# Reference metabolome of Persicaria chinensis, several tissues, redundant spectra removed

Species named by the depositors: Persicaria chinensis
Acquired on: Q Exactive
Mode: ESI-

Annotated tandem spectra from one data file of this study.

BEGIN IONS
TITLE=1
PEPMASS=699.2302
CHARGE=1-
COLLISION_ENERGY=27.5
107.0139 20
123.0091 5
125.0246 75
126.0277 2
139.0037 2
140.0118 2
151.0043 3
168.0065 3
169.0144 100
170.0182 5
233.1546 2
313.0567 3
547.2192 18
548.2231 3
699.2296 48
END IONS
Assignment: C35H39O15-; most likely C35H40O15 as [M-H]-. No structure assigned.
Annotated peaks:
  699.2296 C35H39O15- precursor
  547.2192 C28H35O11-
  169.0144 C7H5O5-
  125.0246 C6H5O3-

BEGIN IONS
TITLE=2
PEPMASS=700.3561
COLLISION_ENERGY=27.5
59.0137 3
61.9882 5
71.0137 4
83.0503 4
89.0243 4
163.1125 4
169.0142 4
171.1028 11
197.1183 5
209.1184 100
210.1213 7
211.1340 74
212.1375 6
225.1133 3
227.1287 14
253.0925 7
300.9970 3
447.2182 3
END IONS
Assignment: Unknown.

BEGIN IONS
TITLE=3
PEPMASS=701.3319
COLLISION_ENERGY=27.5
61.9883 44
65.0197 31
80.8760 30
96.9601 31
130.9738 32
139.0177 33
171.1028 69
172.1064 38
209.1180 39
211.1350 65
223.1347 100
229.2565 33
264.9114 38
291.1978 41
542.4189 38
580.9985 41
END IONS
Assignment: No confident match or formula.

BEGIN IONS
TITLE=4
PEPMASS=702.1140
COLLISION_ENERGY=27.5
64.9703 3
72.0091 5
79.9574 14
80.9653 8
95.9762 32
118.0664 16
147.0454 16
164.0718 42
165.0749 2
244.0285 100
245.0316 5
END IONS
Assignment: Unassigned.

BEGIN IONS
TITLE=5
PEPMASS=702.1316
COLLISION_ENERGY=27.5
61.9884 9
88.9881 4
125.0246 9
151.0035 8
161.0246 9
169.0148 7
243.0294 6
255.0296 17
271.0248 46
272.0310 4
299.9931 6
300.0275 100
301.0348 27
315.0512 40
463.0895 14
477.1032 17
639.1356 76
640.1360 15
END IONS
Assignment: No confident match or formula.

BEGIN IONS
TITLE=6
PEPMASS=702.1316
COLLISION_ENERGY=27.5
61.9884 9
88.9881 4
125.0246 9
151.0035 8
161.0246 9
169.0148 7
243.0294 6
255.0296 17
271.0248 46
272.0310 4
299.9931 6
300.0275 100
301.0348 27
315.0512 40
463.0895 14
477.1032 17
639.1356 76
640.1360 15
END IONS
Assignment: No annotation.

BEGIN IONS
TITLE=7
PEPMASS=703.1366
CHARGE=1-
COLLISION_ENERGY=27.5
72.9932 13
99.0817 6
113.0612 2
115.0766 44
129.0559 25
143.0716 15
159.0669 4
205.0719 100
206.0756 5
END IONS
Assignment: Formula C28H32O21 ([M-H]-), rings plus double bonds: 13. No structure assigned.
Annotated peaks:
  205.0719 C8H13O6-
  143.0716 C7H11O3-
  129.0559 C6H9O3-
  115.0766 C6H11O2-
  99.0817 C6H11O-
  72.9932 C2HO3-

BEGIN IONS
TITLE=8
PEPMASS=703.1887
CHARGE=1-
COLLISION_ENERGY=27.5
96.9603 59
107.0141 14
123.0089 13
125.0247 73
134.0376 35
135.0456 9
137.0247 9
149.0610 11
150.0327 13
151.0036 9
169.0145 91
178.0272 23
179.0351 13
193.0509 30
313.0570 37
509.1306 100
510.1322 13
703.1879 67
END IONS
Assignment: Tentative composition C33H35O17-.
Annotated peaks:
  703.1879 C33H35O17- precursor
  509.1306 C23H25O13-
  313.0570 C13H13O9-
  193.0509 C10H9O4-
  179.0351 C9H7O4-
  178.0272 C9H6O4-•
  169.0145 C7H5O5-
  150.0327 C8H6O3-•
  149.0610 C9H9O2-
  137.0247 C7H5O3-
  135.0456 C8H7O2-
  134.0376 C8H6O2-•
  125.0247 C6H5O3-

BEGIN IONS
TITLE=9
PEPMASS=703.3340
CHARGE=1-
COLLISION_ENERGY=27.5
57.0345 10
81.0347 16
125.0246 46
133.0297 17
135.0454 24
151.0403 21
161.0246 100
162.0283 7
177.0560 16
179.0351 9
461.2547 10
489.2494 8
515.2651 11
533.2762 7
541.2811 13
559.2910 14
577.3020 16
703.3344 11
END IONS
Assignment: C37H51O13-; most likely C37H52O13 as [M-H]-. No structure assigned.
Annotated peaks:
  703.3344 C37H51O13- precursor
  577.3020 C31H45O10-
  559.2910 C31H43O9-
  541.2811 C31H41O8-
  533.2762 C29H41O9-
  515.2651 C29H39O8-
  489.2494 C27H37O8-
  461.2547 C26H37O7-
  179.0351 C9H7O4-
  177.0560 C10H9O3-
  161.0246 C9H5O3-
  151.0403 C8H7O3-
  135.0454 C8H7O2-
  133.0297 C8H5O2-
  125.0246 C6H5O3-
  81.0347 C5H5O-
  57.0345 C3H5O-

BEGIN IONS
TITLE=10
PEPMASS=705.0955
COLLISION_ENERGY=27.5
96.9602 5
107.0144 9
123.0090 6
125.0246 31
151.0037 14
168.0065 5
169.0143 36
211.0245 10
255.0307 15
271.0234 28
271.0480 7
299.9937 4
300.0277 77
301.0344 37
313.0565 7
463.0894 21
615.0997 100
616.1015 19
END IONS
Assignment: No annotation.

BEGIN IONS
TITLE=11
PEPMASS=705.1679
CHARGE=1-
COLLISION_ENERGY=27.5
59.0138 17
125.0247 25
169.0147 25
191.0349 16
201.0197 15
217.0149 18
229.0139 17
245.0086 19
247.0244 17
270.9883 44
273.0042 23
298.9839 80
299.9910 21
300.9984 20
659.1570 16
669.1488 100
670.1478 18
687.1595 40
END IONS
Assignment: Tentative composition C32H33O18-.
Annotated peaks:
  687.1595 C32H31O17- loss of H2O
  669.1488 C32H29O16- loss of 2 H2O
  247.0244 C12H7O6-
  191.0349 C10H7O4-
  169.0147 C7H5O5-
  125.0247 C6H5O3-
  59.0138 C2H3O2-

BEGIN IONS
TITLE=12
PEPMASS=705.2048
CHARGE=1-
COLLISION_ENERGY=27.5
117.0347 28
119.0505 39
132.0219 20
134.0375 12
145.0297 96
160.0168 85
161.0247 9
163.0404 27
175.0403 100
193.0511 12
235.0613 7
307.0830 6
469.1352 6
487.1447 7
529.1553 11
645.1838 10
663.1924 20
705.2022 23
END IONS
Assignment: C33H37O17-; most likely C33H38O17 as [M-H]-. No structure assigned. Likely class: Cinnamic acids and derivatives.
Annotated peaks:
  705.2022 C33H37O17- precursor
  663.1924 C31H35O16- loss of C2H2O
  645.1838 C31H33O15- loss of C2H4O2
  469.1352 C21H25O12-
  307.0830 C15H15O7-
  235.0613 C12H11O5-
  193.0511 C10H9O4-
  175.0403 C10H7O3-
  163.0404 C9H7O3-
  161.0247 C9H5O3-
  145.0297 C9H5O2-
  134.0375 C8H6O2-•
  119.0505 C8H7O-
  117.0347 C8H5O-
Chance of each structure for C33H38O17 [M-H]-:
  COc1cc(C=CC(=O)OCC2OC(CO)(OC3OC(COC(C)=O)C(O)C(O)C3O)C(OC(=O)C=Cc3ccc(O)cc3)C2O)ccc1O, p=0.12
  COc1cc(C=CC(=O)OCC2OC(CO)(OC3OC(CO)C(O)C(O)C3OC(C)=O)C(OC(=O)C=Cc3ccc(O)cc3)C2O)ccc1O (in silico), p=0.05
  COc1cc(C=CC(=O)OC2C(O)C(COC(=O)C=Cc3ccc(O)cc3)OC2(CO)OC2OC(COC(C)=O)C(O)C(O)C2O)ccc1O (in silico), p=0.04
  not listed, p=0.79

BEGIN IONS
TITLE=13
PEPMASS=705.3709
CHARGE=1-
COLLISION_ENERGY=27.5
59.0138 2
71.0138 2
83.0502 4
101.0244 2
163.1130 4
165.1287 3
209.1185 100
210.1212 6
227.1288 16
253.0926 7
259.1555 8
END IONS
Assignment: Tentative composition C34H57O15-.
Annotated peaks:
  259.1555 C13H23O5-
  253.0926 C9H17O8-
  227.1288 C12H19O4-
  209.1185 C12H17O3-
  163.1130 C11H15O-
  83.0502 C5H7O-

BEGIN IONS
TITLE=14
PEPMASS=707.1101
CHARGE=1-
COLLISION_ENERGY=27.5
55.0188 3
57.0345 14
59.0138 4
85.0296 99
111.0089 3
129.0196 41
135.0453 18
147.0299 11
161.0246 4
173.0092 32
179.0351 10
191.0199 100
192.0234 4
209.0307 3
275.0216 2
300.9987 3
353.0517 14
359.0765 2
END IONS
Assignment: Ion C30H27O20-; neutral C30H28O20, RDBE 17; structure open.
Annotated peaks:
  353.0517 C15H13O10-
  191.0199 C6H7O7-
  179.0351 C9H7O4-
  173.0092 C6H5O6-
  147.0299 C5H7O5-
  135.0453 C8H7O2-
  129.0196 C5H5O4-
  85.0296 C4H5O2-
  59.0138 C2H3O2-
  57.0345 C3H5O-

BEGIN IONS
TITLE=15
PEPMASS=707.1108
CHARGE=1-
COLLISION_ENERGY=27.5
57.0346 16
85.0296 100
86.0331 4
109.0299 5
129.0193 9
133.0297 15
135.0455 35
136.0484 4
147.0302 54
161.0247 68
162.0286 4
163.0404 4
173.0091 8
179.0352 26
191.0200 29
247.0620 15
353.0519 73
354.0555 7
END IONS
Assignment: C30H27O20-: either [2M-H]- of C15H14O10, whose ion is the main fragment, or one molecule of that size.
Annotated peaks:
  353.0519 C15H13O10-
  247.0620 C13H11O5-
  191.0200 C6H7O7-
  179.0352 C9H7O4-
  173.0091 C6H5O6-
  161.0247 C9H5O3-
  147.0302 C5H7O5-
  135.0455 C8H7O2-
  133.0297 C8H5O2-
  129.0193 C5H5O4-
  109.0299 C6H5O2-
  85.0296 C4H5O2-
  57.0346 C3H5O-

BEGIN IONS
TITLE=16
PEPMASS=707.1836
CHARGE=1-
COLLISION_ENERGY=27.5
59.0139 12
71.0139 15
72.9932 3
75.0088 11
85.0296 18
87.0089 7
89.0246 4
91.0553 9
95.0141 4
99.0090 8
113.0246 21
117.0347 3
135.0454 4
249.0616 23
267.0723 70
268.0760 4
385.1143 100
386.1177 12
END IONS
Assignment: Tentative composition C32H35O18-.
Annotated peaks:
  385.1143 C17H21O10-
  267.0723 C9H15O9-
  249.0616 C9H13O8-
  113.0246 C5H5O3-
  99.0090 C4H3O3-
  91.0553 C7H7-
  89.0246 C3H5O3-
  87.0089 C3H3O3-
  85.0296 C4H5O2-
  75.0088 C2H3O3-
  71.0139 C3H3O2-
  59.0139 C2H3O2-

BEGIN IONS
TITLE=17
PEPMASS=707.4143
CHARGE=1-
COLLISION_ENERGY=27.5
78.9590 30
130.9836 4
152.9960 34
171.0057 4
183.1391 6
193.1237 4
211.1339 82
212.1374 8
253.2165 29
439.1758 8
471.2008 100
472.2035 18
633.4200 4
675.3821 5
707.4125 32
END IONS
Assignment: C35H64O12P-; most likely C35H65O12P as [M-H]-. No structure assigned.
Annotated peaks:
  707.4125 C35H64O12P- precursor
  471.2008 C19H36O11P-
  439.1758 C18H32O10P-
  211.1339 C12H19O3-
  193.1237 C12H17O2-
  183.1391 C11H19O2-
  171.0057 C3H8O6P-
  152.9960 C3H6O5P-
  78.9590 O3P-

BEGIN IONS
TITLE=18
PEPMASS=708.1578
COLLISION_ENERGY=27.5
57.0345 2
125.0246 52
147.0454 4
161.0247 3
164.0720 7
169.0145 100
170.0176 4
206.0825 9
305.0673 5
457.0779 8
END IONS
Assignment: Unassigned.

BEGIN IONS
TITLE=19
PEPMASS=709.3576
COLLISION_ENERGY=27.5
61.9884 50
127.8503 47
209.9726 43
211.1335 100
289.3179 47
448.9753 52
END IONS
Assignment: Not annotated.

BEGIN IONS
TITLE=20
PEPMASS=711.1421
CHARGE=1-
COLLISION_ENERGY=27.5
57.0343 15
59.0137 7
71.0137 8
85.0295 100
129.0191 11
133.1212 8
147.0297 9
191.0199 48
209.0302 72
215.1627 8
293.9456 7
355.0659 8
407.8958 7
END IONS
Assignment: Ion formula C30H31O20-; adduct and structure open.
Annotated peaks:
  209.0302 C6H9O8-
  191.0199 C6H7O7-
  147.0297 C5H7O5-
  129.0191 C5H5O4-
  85.0295 C4H5O2-
  71.0137 C3H3O2-
  59.0137 C2H3O2-
  57.0343 C3H5O-
Chance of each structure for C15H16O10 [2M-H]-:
  Coumaroyl + C6H9O8, O=C(C=Cc1ccc(O)cc1)OC(C(=O)O)C(O)C(O)C(O)C(=O)O, p=0.30
  not listed, p=0.70
